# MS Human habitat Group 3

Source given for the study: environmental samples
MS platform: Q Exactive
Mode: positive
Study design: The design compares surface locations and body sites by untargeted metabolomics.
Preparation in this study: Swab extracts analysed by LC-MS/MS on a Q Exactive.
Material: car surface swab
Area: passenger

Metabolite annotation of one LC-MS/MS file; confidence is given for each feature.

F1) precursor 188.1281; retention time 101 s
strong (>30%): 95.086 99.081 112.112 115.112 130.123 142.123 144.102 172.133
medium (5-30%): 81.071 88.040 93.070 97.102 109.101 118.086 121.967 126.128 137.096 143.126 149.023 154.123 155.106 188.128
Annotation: Likely formula C9H17NO3 ([M+H]+, ion C9H18NO3+).
Fragment ions: 188.128 precursor; 144.102 C7H14NO2+; 142.123 C8H16NO+; 130.123 C7H16NO+; 126.128 C8H16N+; 118.086 C5H12NO2+; 115.112 C7H15O+; 112.112 C7H14N+; 109.101 C8H13+; 99.081 C6H11O+; 97.102 C7H13+; 95.086 C7H11+; 93.070 C7H9+; 88.040 C3H6NO2+; 81.071 C6H9+
Structure candidates for C9H17NO3 [M+H]+, most likely first: 2-amino-4-oxononanoic acid, CCCCCC(=O)CC(N)C(=O)O, p=0.12; none of these, p=0.88

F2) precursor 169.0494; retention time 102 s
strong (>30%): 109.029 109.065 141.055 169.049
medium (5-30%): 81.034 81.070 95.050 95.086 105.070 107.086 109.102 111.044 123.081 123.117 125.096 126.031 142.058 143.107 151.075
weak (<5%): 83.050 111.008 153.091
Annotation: The ion is C8H9O4+.
Fragment ions: 169.049 precursor; 141.055 C7H9O3+; 126.031 C6H6O3+•; 111.044 C6H7O2+; 111.008 C5H3O3+; 109.029 C6H5O2+; 95.050 C6H7O+; 83.050 C5H7O+; 81.070 C6H9+; 81.034 C5H5O+

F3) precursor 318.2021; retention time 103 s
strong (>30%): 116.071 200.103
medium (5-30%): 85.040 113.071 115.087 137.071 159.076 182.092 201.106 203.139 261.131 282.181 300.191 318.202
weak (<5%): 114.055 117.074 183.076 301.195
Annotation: Ion formula probably C14H28N3O5+.
Fragment ions: 318.202 precursor; 300.191 C14H26N3O4+; 282.181 C14H24N3O3+; 203.139 C9H19N2O3+; 200.103 C8H14N3O3+; 159.076 C6H11N2O3+; 137.071 C7H9N2O+; 116.071 C5H10NO2+; 115.087 C5H11N2O+; 113.071 C5H9N2O+; 85.040 C3H5N2O+
